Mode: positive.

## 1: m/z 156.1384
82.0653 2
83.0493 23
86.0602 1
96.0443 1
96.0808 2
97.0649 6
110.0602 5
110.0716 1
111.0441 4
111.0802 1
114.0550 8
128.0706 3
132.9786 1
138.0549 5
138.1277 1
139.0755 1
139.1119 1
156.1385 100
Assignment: Composition C9H18NO+; not identified further. (p = 0.91). RT 60 s.
Peak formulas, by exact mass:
  82.0653 C5H8N+
  83.0493 C5H7O+
  86.0602 C4H8NO+
  96.0808 C6H10N+
  97.0649 C6H9O+
  111.0802 C7H11O+
  138.1277 C9H16N+
  139.1119 C9H15O+
  156.1385 C9H18NO+ (precursor)

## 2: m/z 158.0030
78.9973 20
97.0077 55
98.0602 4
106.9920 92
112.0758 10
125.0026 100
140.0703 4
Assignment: Unassigned. RT 83 s.

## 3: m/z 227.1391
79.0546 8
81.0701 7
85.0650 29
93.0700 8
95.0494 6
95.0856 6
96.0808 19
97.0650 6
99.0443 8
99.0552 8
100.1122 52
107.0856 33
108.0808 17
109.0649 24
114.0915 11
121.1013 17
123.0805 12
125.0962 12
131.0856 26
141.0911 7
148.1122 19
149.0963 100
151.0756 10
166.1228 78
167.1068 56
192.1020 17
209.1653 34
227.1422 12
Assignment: C11H19N2O3+; most likely C11H18N2O3 as [M+H]+. No structure assigned. (p = 0.84). RT 146 s.
Peak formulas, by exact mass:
  79.0546 C6H7+
  81.0701 C6H9+
  85.0650 C5H9O+
  93.0700 C7H9+
  95.0494 C6H7O+
  95.0856 C7H11+
  96.0808 C6H10N+
  97.0650 C6H9O+
  99.0443 C5H7O2+
  99.0552 C4H7N2O+
  100.1122 C6H14N+
  107.0856 C8H11+
  108.0808 C7H10N+
  109.0649 C7H9O+
  114.0915 C6H12NO+
  123.0805 C8H11O+
  125.0962 C8H13O+
  131.0856 C10H11+
  141.0911 C8H13O2+
  148.1122 C10H14N+
  149.0963 C10H13O+
  151.0756 C9H11O2+
  166.1228 C10H16NO+
  167.1068 C10H15O2+
  192.1020 C11H14NO2+

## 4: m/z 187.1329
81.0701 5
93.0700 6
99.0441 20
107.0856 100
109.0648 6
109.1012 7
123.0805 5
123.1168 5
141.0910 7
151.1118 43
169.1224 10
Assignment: C10H19O3+; most likely C10H18O3 as [M+H]+. No structure assigned. (p = 0.92). RT 217 s.
Peak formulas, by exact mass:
  81.0701 C6H9+
  93.0700 C7H9+
  99.0441 C5H7O2+
  107.0856 C8H11+
  109.0648 C7H9O+
  109.1012 C8H13+
  123.0805 C8H11O+
  123.1168 C9H15+
  141.0910 C8H13O2+
  151.1118 C10H15O+
  169.1224 C10H17O2+

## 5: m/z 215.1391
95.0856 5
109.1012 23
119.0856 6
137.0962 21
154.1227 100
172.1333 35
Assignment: C10H19N2O3+; most likely C10H18N2O3 as [M+H]+. No structure assigned. (p = 0.94). RT 248 s.
Peak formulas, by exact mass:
  95.0856 C7H11+
  109.1012 C8H13+
  119.0856 C9H11+
  137.0962 C9H13O+
  154.1227 C9H16NO+
  172.1333 C9H18NO2+
Structure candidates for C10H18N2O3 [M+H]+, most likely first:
  Dethiobiotin, CC1NC(=O)NC1CCCCCC(=O)O 35%
  2-[1-[(carbamoylamino)methyl]cyclohexyl]acetic acid, NC(=O)NCC1(CC(=O)O)CCCCC1 4%
  not listed 61%

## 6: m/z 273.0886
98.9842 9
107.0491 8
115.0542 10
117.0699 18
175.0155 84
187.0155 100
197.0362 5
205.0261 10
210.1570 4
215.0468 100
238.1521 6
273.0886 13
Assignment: Composition C14H18KO3+; not identified further. Another ion of the same compound would help confirm this. (p = 0.92). RT 440 s.
Peak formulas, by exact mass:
  98.9842 C2H4KO2+
  107.0491 C7H7O+
  115.0542 C9H7+
  117.0699 C9H9+
  175.0155 C8H8KO2+
  187.0155 C9H8KO2+
  197.0362 C11H10KO+
  205.0261 C9H10KO3+
  215.0468 C11H12KO2+
  273.0886 C14H18KO3+ (precursor)

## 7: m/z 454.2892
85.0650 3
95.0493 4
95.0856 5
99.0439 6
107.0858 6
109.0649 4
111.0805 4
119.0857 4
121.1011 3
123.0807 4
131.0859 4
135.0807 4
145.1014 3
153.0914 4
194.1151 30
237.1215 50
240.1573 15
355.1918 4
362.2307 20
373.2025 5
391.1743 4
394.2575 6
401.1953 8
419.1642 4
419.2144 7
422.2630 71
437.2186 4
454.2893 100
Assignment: C21H41N3NaO6+; most likely C21H41N3O6 as [M+Na]+. No structure assigned. (p = 0.90). RT 441 s.
Peak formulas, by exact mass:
  85.0650 C5H9O+
  95.0493 C6H7O+
  95.0856 C7H11+
  99.0439 C5H7O2+
  107.0858 C8H11+
  109.0649 C7H9O+
  111.0805 C7H11O+
  119.0857 C9H11+
  123.0807 C8H11O+
  131.0859 C10H11+
  135.0807 C9H11O+
  145.1014 C11H13+
  153.0914 C9H13O2+
  194.1151 C9H17NNaO2+
  237.1215 C10H18N2NaO3+
  240.1573 C11H23NNaO3+
  362.2307 C19H33NNaO4+
  394.2575 C20H37NNaO5+
  422.2630 C20H37N3NaO5+
  454.2893 C21H41N3NaO6+ (precursor)

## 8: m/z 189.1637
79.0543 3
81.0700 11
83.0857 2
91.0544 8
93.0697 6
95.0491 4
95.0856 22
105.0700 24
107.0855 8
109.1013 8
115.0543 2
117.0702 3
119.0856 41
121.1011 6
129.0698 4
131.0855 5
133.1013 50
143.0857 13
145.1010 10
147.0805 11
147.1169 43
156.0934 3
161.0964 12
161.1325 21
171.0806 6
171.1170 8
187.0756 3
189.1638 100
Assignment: Composition C14H21+; not identified further. (p = 1.00). RT 499 s.
Peak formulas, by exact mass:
  79.0543 C6H7+
  81.0700 C6H9+
  83.0857 C6H11+
  91.0544 C7H7+
  93.0697 C7H9+
  95.0856 C7H11+
  105.0700 C8H9+
  107.0855 C8H11+
  109.1013 C8H13+
  117.0702 C9H9+
  119.0856 C9H11+
  131.0855 C10H11+
  133.1013 C10H13+
  145.1010 C11H13+
  147.1169 C11H15+
  161.1325 C12H17+
  189.1638 C14H21+ (precursor)

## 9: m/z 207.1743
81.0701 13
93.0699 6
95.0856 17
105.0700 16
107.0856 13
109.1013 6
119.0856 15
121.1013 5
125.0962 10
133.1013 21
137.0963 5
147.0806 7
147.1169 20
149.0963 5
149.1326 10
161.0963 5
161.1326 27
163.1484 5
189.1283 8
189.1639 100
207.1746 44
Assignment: Composition C14H23O+; not identified further. (p = 1.00). RT 499 s.
Peak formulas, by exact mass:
  81.0701 C6H9+
  93.0699 C7H9+
  95.0856 C7H11+
  105.0700 C8H9+
  107.0856 C8H11+
  109.1013 C8H13+
  119.0856 C9H11+
  125.0962 C8H13O+
  133.1013 C10H13+
  137.0963 C9H13O+
  147.1169 C11H15+
  149.0963 C10H13O+
  149.1326 C11H17+
  161.1326 C12H17+
  163.1484 C12H19+
  189.1639 C14H21+
  207.1746 C14H23O+ (precursor)

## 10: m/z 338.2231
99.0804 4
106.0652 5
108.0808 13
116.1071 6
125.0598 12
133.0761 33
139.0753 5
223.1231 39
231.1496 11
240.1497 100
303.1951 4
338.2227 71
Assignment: C21H28N3O+; most likely C21H27N3O as [M+H]+. No structure assigned. Class: Benzene and substituted derivatives. (p = 0.93). RT 513 s.
Peak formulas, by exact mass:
  99.0804 C6H11O+
  106.0652 C7H8N+
  108.0808 C7H10N+
  116.1071 C6H14NO+
  133.0761 C8H9N2+
  223.1231 C15H15N2+
  231.1496 C14H19N2O+
  240.1497 C15H18N3+
  338.2227 C21H28N3O+ (precursor)
Structure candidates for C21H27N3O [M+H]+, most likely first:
  CCCCCC(=O)NC(=Nc1ccc(C)cc1)Nc1ccc(C)cc1 (in silico) 15%
  not listed 85%

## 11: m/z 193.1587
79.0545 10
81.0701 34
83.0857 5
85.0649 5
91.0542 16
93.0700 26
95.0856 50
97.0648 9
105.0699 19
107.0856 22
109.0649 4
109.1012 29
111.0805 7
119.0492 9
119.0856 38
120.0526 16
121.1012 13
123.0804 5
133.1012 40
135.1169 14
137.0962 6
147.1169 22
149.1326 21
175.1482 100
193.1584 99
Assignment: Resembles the [M+H-H2O]+ spectrum of FA 14:1 (m/z 209.1900); the precursor differs by -CH4. (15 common, 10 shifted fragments) Ion formula C13H21O+. The formula is firmer than the structure. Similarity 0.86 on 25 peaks. RT 565 s.
Peak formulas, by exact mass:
  79.0545 C6H7+
  81.0701 C6H9+
  83.0857 C6H11+
  85.0649 C5H9O+
  91.0542 C7H7+
  93.0700 C7H9+
  95.0856 C7H11+
  97.0648 C6H9O+
  105.0699 C8H9+
  107.0856 C8H11+
  109.0649 C7H9O+
  109.1012 C8H13+
  111.0805 C7H11O+
  119.0856 C9H11+
  123.0804 C8H11O+
  133.1012 C10H13+
  135.1169 C10H15+
  137.0962 C9H13O+
  147.1169 C11H15+
  149.1326 C11H17+
  175.1482 C13H19+
  193.1584 C13H21O+ (precursor)

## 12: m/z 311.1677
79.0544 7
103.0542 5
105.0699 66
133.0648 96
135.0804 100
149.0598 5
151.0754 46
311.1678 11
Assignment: Formula only (level 4): ion C17H27O3S+; adduct uncertain. RT 571 s.
Peak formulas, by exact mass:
  79.0544 C6H7+
  103.0542 C8H7+
  105.0699 C8H9+
  133.0648 C9H9O+
  135.0804 C9H11O+
  149.0598 C9H9O2+
  151.0754 C9H11O2+
  311.1678 C17H27O3S+ (precursor)

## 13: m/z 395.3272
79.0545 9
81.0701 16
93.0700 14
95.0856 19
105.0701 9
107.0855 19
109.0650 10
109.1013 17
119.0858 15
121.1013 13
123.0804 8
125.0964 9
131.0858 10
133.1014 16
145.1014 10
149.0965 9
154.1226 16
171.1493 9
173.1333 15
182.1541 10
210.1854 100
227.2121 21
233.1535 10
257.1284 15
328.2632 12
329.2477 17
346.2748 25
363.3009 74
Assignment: C23H43N2O3+; most likely C23H42N2O3 as [M+H]+. No structure assigned. (p = 0.91). RT 585 s.
Peak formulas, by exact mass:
  79.0545 C6H7+
  81.0701 C6H9+
  93.0700 C7H9+
  95.0856 C7H11+
  105.0701 C8H9+
  107.0855 C8H11+
  109.0650 C7H9O+
  109.1013 C8H13+
  119.0858 C9H11+
  123.0804 C8H11O+
  125.0964 C8H13O+
  131.0858 C10H11+
  133.1014 C10H13+
  145.1014 C11H13+
  149.0965 C10H13O+
  154.1226 C9H16NO+
  171.1493 C9H19N2O+
  173.1333 C13H17+
  182.1541 C11H20NO+
  210.1854 C13H24NO+
  227.2121 C13H27N2O+
  328.2632 C22H34NO+
  346.2748 C22H36NO2+
  363.3009 C22H39N2O2+

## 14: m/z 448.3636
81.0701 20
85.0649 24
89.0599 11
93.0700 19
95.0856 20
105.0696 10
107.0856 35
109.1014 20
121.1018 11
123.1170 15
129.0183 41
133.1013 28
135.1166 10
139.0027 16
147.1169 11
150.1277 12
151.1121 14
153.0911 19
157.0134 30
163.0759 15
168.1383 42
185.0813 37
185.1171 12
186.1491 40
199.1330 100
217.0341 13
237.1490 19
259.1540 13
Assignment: Composition C24H50NO6+; not identified further. Another ion of the same compound would help confirm this. (p = 0.93). RT 661 s.
Peak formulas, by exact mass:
  81.0701 C6H9+
  85.0649 C5H9O+
  93.0700 C7H9+
  95.0856 C7H11+
  105.0696 C8H9+
  107.0856 C8H11+
  109.1014 C8H13+
  123.1170 C9H15+
  129.0183 C5H5O4+
  133.1013 C10H13+
  135.1166 C10H15+
  147.1169 C11H15+
  150.1277 C10H16N+
  151.1121 C10H15O+
  153.0911 C9H13O2+
  163.0759 C10H11O2+
  168.1383 C10H18NO+
  185.0813 C9H13O4+
  185.1171 C10H17O3+
  186.1491 C10H20NO2+
  199.1330 C11H19O3+
  237.1490 C14H21O3+

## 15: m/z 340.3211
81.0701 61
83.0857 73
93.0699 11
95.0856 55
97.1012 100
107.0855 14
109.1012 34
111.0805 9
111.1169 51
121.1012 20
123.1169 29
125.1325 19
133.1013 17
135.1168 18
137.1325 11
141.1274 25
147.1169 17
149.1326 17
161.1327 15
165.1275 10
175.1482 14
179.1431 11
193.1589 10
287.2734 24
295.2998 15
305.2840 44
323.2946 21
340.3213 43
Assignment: Composition C21H42NO2+; not identified further. (p = 0.99). RT 663 s.
Peak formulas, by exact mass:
  81.0701 C6H9+
  83.0857 C6H11+
  93.0699 C7H9+
  95.0856 C7H11+
  97.1012 C7H13+
  107.0855 C8H11+
  109.1012 C8H13+
  111.0805 C7H11O+
  111.1169 C8H15+
  123.1169 C9H15+
  125.1325 C9H17+
  133.1013 C10H13+
  135.1168 C10H15+
  137.1325 C10H17+
  141.1274 C9H17O+
  147.1169 C11H15+
  149.1326 C11H17+
  161.1327 C12H17+
  165.1275 C11H17O+
  175.1482 C13H19+
  179.1431 C12H19O+
  287.2734 C21H35+
  295.2998 C20H39O+
  305.2840 C21H37O+
  323.2946 C21H39O2+
  340.3213 C21H42NO2+ (precursor)

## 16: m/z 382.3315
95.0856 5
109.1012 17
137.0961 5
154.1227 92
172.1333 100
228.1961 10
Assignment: Level 3: related to the [M+H]+ ion of GABA-C14:0, CCCCCCCCCCCCCC(=O)NCCCC(=O)O, with +C5H8 (+68.0626 Da). (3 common, 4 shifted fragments) Likely C23H43NO3, observed as [M+H]+. The formula is firmer than the structure. RT 664 s.
Peak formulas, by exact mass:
  95.0856 C7H11+
  109.1012 C8H13+
  137.0961 C9H13O+
  154.1227 C9H16NO+
  172.1333 C9H18NO2+

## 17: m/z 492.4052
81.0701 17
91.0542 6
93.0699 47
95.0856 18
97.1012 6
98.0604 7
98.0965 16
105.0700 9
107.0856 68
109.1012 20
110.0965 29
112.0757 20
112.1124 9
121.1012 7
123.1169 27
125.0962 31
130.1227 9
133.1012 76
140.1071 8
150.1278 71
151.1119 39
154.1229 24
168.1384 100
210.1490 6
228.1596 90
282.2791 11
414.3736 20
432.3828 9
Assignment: Composition C30H54NO4+; not identified further. (p = 0.91). RT 703 s.
Peak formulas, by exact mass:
  81.0701 C6H9+
  91.0542 C7H7+
  93.0699 C7H9+
  95.0856 C7H11+
  97.1012 C7H13+
  98.0604 C5H8NO+
  98.0965 C6H12N+
  105.0700 C8H9+
  107.0856 C8H11+
  109.1012 C8H13+
  110.0965 C7H12N+
  112.0757 C6H10NO+
  112.1124 C7H14N+
  123.1169 C9H15+
  125.0962 C8H13O+
  130.1227 C7H16NO+
  133.1012 C10H13+
  140.1071 C8H14NO+
  150.1278 C10H16N+
  151.1119 C10H15O+
  154.1229 C9H16NO+
  168.1384 C10H18NO+
  210.1490 C12H20NO2+
  228.1596 C12H22NO3+
  282.2791 C18H36NO+
  414.3736 C28H48NO+
  432.3828 C28H50NO2+

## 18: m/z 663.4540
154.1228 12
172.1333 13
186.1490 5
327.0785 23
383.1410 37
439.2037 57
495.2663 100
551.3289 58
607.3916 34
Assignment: Composition C42H64O4P+; not identified further. Class: Organic phosphoric acids and derivatives. (p = 0.99). RT 710 s.
Peak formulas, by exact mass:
  327.0785 C18H16O4P+
  383.1410 C22H24O4P+
  439.2037 C26H32O4P+
  495.2663 C30H40O4P+
  551.3289 C34H48O4P+
  607.3916 C38H56O4P+

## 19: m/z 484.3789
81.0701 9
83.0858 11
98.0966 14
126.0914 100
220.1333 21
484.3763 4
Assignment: Best ion formula, uncertain: C31H50NO3+. (p = 0.62). RT 723 s.
Peak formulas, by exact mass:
  81.0701 C6H9+
  83.0858 C6H11+
  98.0966 C6H12N+
  126.0914 C7H12NO+
  220.1333 C13H18NO2+
  484.3763 C31H50NO3+ (precursor)

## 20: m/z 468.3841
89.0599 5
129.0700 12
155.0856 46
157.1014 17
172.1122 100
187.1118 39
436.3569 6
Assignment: Composition C31H50NO2+; not identified further. (p = 0.95). RT 731 s.
Peak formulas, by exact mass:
  129.0700 C10H9+
  155.0856 C12H11+
  157.1014 C12H13+
  172.1122 C12H14N+
  187.1118 C13H15O+
  436.3569 C30H46NO+

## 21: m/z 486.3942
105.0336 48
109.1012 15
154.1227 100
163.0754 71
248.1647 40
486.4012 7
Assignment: Best ion formula, uncertain: C31H52NO3+. (p = 0.80). RT 742 s.
Peak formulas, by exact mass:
  105.0336 C7H5O+
  109.1012 C8H13+
  154.1227 C9H16NO+
  163.0754 C10H11O2+
  248.1647 C15H22NO2+

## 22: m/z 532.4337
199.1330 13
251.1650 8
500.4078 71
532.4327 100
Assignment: Composition C31H59NNaO4+; not identified further. Another ion of the same compound would help confirm this. (p = 0.91). RT 751 s.
Peak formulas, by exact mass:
  199.1330 C11H19O3+
  251.1650 C15H23O3+
  500.4078 C30H55NNaO3+
  532.4327 C31H59NNaO4+ (precursor)

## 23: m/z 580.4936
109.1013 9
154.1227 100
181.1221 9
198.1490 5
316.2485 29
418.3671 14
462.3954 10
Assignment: Composition C35H66NO5+; not identified further. (p = 0.98). RT 770 s.
Peak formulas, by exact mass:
  109.1013 C8H13+
  154.1227 C9H16NO+
  181.1221 C11H17O2+
  198.1490 C11H20NO2+
  316.2485 C17H34NO4+
  418.3671 C27H48NO2+
  462.3954 C29H52NO3+

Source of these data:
Source given for the study: environmental samples
Instrument: Q Exactive
Preparation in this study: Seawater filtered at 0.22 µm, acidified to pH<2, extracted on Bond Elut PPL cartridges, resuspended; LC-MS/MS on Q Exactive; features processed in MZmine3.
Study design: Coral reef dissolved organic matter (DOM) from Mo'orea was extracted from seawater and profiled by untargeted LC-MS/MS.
Method: Q Exactive LC-MS/MS, PPL extract
Material: seawater DOM (PPL extract)
Setting: coral reef, Mo'orea
Data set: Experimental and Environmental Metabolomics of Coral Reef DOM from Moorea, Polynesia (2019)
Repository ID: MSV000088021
